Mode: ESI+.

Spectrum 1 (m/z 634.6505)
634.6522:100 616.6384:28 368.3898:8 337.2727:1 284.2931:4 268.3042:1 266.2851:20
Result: Composition C42H84NO2+; not identified further. Elutes at 539 s.
Assigned peaks: 634.6522 precursor | 616.6384 C42H82NO+ loss of H2O | 368.3898 C24H50NO+ | 266.2851 C18H36N+

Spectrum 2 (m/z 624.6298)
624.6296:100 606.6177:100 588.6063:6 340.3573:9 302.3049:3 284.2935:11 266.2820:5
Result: Lipid Cer 40:0;O2 (C40H81NO3, [M+H]+), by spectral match. Only the total of carbons and double bonds is known. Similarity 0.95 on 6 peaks. Elutes at 513 s.
Assigned peaks: 624.6296 precursor | 606.6177 C40H80NO2+ loss of H2O | 588.6063 C40H78NO+ loss of 2 H2O | 340.3573 C22H46NO+ | 302.3049 C18H40NO2+

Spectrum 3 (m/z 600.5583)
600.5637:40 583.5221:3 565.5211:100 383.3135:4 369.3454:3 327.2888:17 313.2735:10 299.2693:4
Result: Tentative composition C36H74NO5+. Elutes at 482 s.
Assigned peaks: 600.5637 precursor | 565.5211 C36H69O4+ loss of H2O + NH3 | 327.2888 C20H39O3+ | 313.2735 C19H37O3+

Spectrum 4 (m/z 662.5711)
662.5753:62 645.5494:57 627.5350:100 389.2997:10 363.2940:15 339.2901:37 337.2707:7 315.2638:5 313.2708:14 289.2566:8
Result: [M+NH4]+ of DG 18:1_20:3, C41H72O5 (rule-based lipid annotation). Chain lengths come from the fragments; sn-positions and double-bond positions are open. Elutes at 473 s.
Assigned peaks: 662.5753 precursor | 645.5494 C41H73O5+ loss of NH3 | 627.5350 C41H71O4+ loss of H2O + NH3 | 363.2940 C26H37N+• | 339.2901 C21H39O3+

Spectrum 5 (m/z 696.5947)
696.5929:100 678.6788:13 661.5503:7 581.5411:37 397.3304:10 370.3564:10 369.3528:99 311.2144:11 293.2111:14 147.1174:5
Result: Composition C45H78NO4+; not identified further. Class: Steroids and steroid derivatives. Elutes at 542 s.
Assigned peaks: 696.5929 precursor | 397.3304 C24H45O4+ | 369.3528 C27H45+ | 293.2111 C18H29O3+ | 147.1174 C11H15+

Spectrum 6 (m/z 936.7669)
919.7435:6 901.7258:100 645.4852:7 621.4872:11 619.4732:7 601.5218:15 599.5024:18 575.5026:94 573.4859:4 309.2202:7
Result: Composition C57H103NNaO7+; not identified further. Another ion of the same compound would help confirm this. Elutes at 541 s.
Assigned peaks: 919.7435 C57H100NaO7+ loss of NH3 | 621.4872 C39H66NaO4+ | 619.4732 C39H64NaO4+ | 573.4859 C35H66NaO4+ | 309.2202 C20H30NaO+

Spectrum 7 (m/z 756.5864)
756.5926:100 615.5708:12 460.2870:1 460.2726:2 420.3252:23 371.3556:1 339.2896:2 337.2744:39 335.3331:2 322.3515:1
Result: Likely formula C43H82NO7P ([M+H]+, ion C43H83NO7P+). Class: Glycerophospholipids. Elutes at 467 s.
Assigned peaks: 756.5926 precursor | 615.5708 C41H75O3+ | 420.3252 C22H47NO4P+ | 339.2896 C21H39O3+ | 337.2744 C21H37O3+ | 335.3331 C23H43O+

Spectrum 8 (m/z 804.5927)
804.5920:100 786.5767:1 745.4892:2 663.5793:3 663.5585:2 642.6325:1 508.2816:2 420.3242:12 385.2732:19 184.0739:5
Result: Composition C47H83NO7P+; not identified further. Class: Glycerophospholipids. Elutes at 460 s.
Assigned peaks: 804.5920 precursor | 508.2816 C27H43NO6P+ | 420.3242 C22H47NO4P+ | 184.0739 C5H15NO4P+

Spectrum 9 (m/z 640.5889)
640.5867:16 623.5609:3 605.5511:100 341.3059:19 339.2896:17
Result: Likely formula C39H74O5 ([M+NH4]+, ion C39H78NO5+). Elutes at 506 s.
Assigned peaks: 640.5867 precursor | 605.5511 C39H73O4+ loss of H2O + NH3 | 341.3059 C21H41O3+ | 339.2896 C21H39O3+

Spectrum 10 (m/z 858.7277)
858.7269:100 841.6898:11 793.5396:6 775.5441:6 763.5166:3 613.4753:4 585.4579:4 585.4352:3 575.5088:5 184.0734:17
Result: Lipid: PC O-42:1 (C50H100NO7P, [M+H]+). Sum composition; the individual chains are not resolved. Elutes at 537 s.
Assigned peaks: 858.7269 precursor | 184.0734 C5H15NO4P+

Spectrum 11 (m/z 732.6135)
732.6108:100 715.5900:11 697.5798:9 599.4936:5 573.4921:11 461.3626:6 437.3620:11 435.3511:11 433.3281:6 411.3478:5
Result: Precursor ion composition C45H82NO6+; no structure assigned. Elutes at 522 s.
Assigned peaks: 732.6108 precursor | 715.5900 C45H79O6+ loss of NH3 | 697.5798 C45H77O5+ loss of H2O + NH3 | 599.4936 C38H65NO4+• | 573.4921 C37H65O4+ | 461.3626 C29H49O4+ | 437.3620 C27H49O4+ | 435.3511 C27H47O4+ | 411.3478 C25H47O4+

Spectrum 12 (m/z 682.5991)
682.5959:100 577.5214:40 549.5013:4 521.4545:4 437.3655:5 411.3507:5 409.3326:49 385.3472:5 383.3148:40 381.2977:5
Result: Likely formula C41H76O6 ([M+NH4]+, ion C41H80NO6+). Elutes at 529 s.
Assigned peaks: 682.5959 precursor | 577.5214 C37H69O4+ | 437.3655 C27H49O4+ | 411.3507 C25H47O4+ | 409.3326 C25H45O4+ | 383.3148 C23H43O4+

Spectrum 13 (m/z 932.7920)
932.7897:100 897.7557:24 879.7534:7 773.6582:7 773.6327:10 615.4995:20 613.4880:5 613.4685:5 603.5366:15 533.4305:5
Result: Composition C57H106NO8+; not identified further. Class: Glycerolipids. Elutes at 530 s.
Assigned peaks: 932.7897 precursor | 897.7557 C57H101O7+ loss of H2O + NH3 | 879.7534 C53H101NO8+• | 773.6582 C48H87NO6+• | 773.6327 C48H85O7+ | 615.4995 C39H67O5+ | 613.4685 C35H65O8+ | 603.5366 C39H71O4+

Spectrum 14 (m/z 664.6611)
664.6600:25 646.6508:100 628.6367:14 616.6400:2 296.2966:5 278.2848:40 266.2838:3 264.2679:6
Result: Composition C43H86NO3+; not identified further. Class: Sphingolipids. Elutes at 539 s.
Assigned peaks: 664.6600 precursor | 646.6508 C43H84NO2+ loss of H2O | 296.2966 C19H38NO+ | 278.2848 C19H36N+ | 264.2679 C18H34N+

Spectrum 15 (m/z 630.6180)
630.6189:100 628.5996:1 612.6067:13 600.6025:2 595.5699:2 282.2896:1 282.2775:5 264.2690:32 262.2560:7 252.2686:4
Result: Composition C42H80NO2+; not identified further. Class: Sphingolipids. Elutes at 508 s.
Assigned peaks: 630.6189 precursor | 612.6067 C42H78NO+ loss of H2O | 264.2690 C18H34N+ | 252.2686 C17H34N+

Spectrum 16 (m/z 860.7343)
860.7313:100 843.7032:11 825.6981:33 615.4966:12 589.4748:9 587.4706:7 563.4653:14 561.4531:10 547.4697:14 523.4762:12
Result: Composition C53H98NO7+; not identified further. Elutes at 537 s.
Assigned peaks: 860.7313 precursor | 825.6981 C53H93O6+ loss of H2O + NH3 | 615.4966 C39H67O5+ | 589.4748 C36H63NO5+• | 587.4706 C37H63O5+ | 561.4531 C35H61O5+

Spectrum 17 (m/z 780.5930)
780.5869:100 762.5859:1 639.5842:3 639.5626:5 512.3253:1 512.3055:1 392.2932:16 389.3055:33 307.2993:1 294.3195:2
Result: C45H82NO7P, seen as [M+H]+: PE O-40:5. Sum composition; the individual chains are not resolved. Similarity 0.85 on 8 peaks. Elutes at 455 s.
Assigned peaks: 780.5869 precursor | 389.3055 C25H41O3+ | 307.2993 C21H39O+

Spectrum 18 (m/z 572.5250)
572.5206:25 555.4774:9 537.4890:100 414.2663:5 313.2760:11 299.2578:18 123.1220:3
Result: Tentative composition C34H70NO5+. Elutes at 452 s.
Assigned peaks: 572.5206 precursor | 537.4890 C34H65O4+ loss of H2O + NH3 | 313.2760 C19H37O3+ | 299.2578 C18H35O3+

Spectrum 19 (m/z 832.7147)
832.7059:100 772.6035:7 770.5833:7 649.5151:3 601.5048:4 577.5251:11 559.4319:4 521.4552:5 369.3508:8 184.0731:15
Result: Level 3: PC O-40:0 | C48H98NO7P | [M+H]+. Elutes at 532 s.
Assigned peaks: 649.5151 C36H74O7P+ | 369.3508 C27H45+ | 184.0731 C5H15NO4P+

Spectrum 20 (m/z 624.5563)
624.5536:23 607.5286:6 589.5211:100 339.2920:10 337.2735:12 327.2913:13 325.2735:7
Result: Likely formula C38H70O5 ([M+NH4]+, ion C38H74NO5+). Class: Glycerolipids. Elutes at 470 s.
Assigned peaks: 624.5536 precursor | 607.5286 C38H71O5+ loss of NH3 | 589.5211 C38H69O4+ loss of H2O + NH3 | 339.2920 C21H39O3+ | 337.2735 C21H37O3+ | 327.2913 C20H39O3+ | 325.2735 C20H37O3+

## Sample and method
Sample metadata: method: positive ion mode; run type: pooled QC
Study: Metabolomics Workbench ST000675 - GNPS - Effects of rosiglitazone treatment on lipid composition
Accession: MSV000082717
